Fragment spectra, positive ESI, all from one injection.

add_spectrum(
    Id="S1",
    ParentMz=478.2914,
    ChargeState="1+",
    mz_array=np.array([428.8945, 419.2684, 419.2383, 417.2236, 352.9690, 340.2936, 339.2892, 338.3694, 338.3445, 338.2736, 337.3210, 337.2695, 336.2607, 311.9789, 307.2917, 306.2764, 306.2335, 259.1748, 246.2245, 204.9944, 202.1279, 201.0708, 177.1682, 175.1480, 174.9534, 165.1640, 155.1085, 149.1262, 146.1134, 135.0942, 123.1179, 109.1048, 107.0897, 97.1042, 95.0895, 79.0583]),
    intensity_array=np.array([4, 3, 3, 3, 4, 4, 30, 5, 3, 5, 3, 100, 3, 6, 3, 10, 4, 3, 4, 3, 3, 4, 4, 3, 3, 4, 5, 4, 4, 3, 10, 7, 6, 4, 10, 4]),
    annotation=["", "", "", "", "", "", "C21H39O3+", "", "", "", "", "", "", "", "", "", "", "", "", "", "", "", "", "", "", "C12H21+", "C9H15O2+", "", "", "", "C9H15+", "", "", "", "", ""]
)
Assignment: Composition C23H45NO7P+; not identified further. Confidence 0.98. Retention 380 s.

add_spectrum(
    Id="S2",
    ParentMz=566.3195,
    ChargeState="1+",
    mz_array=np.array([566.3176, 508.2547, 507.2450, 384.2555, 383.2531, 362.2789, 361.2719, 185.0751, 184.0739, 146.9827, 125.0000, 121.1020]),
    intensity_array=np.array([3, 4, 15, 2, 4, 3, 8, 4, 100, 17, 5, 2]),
    annotation=["C28H50NNaO7P+ precursor", "", "", "", "", "", "C21H38NaO3+", "", "", "C2H5NaO4P+", "", ""]
)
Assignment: Composition C28H50NNaO7P+; not identified further. Class: Glycerophospholipids. Confidence 1.00. Retention 386 s.

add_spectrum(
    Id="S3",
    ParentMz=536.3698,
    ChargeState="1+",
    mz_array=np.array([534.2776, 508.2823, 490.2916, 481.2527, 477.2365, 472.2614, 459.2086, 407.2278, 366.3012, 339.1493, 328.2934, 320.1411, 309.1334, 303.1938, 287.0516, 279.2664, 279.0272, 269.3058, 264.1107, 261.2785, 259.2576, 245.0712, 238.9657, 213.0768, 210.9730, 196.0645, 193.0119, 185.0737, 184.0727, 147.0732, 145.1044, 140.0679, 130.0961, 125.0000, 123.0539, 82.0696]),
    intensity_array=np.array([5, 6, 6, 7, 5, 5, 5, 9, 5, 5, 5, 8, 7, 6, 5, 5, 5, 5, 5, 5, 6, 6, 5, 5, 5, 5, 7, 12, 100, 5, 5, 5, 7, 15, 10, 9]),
    annotation=["", "", "", "", "", "", "", "", "C22H40NO3+", "", "", "", "", "", "", "", "", "", "", "", "", "", "", "", "", "", "", "", "", "", "", "", "", "C2H6O4P+", "", ""]
)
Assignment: Composition C27H55NO7P+; not identified further. Class: Glycerophospholipids. Confidence 0.93. Retention 427 s.

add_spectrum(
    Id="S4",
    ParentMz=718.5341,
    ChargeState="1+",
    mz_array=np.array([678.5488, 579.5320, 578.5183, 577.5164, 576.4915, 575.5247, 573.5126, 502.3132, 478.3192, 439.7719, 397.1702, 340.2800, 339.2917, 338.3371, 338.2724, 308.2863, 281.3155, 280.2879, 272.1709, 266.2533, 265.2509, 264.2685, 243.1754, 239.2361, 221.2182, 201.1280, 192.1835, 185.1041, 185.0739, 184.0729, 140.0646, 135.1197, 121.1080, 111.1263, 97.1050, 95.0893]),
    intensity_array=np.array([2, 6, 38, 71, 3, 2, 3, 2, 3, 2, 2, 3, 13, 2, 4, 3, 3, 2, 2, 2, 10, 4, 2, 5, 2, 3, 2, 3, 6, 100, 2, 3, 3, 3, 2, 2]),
    annotation=["", "", "C36H68NO4+", "", "", "", "", "", "", "", "", "", "C21H39O3+", "", "C20H36NO3+", "", "", "", "", "", "", "", "", "", "", "", "", "", "", "", "", "", "", "", "", ""]
)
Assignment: Composition C39H77NO8P+; not identified further. Class: Glycerophospholipids. Confidence 1.00. Retention 465 s.

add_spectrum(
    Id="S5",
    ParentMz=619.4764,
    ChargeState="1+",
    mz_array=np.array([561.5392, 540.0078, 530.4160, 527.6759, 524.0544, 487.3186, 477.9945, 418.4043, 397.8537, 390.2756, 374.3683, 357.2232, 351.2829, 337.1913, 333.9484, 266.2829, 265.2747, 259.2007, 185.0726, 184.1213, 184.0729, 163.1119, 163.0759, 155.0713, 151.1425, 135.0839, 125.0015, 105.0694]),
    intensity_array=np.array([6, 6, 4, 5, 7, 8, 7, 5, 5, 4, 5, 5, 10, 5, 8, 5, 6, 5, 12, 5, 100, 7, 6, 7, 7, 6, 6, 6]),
    annotation=["", "", "", "", "", "", "", "C28H52NO+", "", "", "", "", "", "", "", "", "", "", "", "", "", "C11H15O+", "C10H11O2+", "C8H11O3+", "", "", "C2H6O4P+", "C8H9+"]
)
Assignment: Fragments are those of a sphingomyelin. Mass fits SM 28:1;O2, C33H67N2O6P, as [M+H]+. Retention 485 s.

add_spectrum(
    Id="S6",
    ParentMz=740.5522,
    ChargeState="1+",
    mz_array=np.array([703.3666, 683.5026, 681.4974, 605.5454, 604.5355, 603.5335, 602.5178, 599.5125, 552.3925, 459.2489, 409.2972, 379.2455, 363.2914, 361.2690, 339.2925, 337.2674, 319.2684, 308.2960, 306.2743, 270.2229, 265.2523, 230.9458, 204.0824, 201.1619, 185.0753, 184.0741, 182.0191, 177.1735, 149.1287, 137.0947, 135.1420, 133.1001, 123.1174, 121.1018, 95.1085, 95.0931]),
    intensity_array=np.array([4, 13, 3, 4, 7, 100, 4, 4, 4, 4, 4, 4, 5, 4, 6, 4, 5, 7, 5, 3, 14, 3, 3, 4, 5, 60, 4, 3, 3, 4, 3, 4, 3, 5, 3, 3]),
    annotation=["", "C39H72O7P+ (C3H7N lost)", "", "", "", "", "", "", "", "", "", "", "C23H39O3+", "", "C21H39O3+", "", "", "C20H38NO+", "", "", "C18H33O+", "", "", "", "", "", "", "", "", "", "", "", "", "C9H13+", "", ""]
)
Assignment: Level 3: PC O-34:4 | C42H78NO7P | [M+H]+. Sum composition; the individual chains are not resolved. Retention 495 s.

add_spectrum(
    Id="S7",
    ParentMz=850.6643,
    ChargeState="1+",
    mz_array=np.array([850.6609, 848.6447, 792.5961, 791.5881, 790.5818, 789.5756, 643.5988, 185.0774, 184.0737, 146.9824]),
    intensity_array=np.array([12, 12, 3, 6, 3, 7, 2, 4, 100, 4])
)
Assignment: Ion C50H93NO7P+, likely [M+H]+ of C50H92NO7P; structure open. Confidence 0.98. Retention 536 s.

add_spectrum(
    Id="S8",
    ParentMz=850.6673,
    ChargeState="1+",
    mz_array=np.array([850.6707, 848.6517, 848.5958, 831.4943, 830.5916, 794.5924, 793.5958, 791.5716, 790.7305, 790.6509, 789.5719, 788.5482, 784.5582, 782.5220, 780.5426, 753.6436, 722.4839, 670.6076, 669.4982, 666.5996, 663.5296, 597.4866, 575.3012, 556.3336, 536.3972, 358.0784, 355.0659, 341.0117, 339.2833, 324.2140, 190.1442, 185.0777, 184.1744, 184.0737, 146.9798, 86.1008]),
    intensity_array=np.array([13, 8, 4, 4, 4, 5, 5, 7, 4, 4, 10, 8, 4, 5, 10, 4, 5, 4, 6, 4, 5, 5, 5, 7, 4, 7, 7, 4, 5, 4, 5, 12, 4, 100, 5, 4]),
    annotation=["C50H93NO7P+ precursor", "", "", "", "", "", "", "", "", "", "", "", "", "", "", "", "", "", "", "", "", "", "", "", "", "", "", "", "", "", "C9H20NO3+", "", "", "", "", ""]
)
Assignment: [M+H]+ of PC O-42:5, C50H92NO7P. Confidence 0.92. Retention 665 s.

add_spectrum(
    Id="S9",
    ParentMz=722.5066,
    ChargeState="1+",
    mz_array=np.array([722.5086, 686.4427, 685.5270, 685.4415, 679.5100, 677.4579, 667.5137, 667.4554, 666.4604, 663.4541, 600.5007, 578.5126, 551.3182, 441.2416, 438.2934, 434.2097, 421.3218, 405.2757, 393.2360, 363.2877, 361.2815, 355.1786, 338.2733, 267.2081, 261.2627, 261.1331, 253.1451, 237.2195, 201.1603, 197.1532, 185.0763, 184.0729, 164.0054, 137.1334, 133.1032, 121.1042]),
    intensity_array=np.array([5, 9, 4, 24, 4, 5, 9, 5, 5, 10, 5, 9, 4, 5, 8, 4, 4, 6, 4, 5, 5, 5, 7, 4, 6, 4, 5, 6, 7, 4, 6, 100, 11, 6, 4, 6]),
    annotation=["C41H73NO7P+ precursor", "", "", "", "C40H72O6P+ (HNCO lost)", "C39H66O7P+ (C2H7N lost)", "C39H72O6P+ (C2HNO lost)", "", "", "", "C38H66NO4+", "", "C30H48O7P+", "C23H38O6P+", "", "", "", "C21H42O5P+", "", "", "", "", "", "", "", "", "C14H21O4+", "", "", "C12H21O2+", "", "", "", "C10H17+", "", ""]
)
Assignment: Ion formula probably C41H73NO7P+. Confidence 0.58. Retention 780 s.

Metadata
Source: Homo sapiens
Acquired on: maXis
This injection: material: sputum; clinical group: cystic fibrosis; method: Bruker maXis Impact II, C18 reversed-phase LC-MS/MS; extract: ethyl acetate and methanol
Data set: Longitudinal CF Sputum Samples
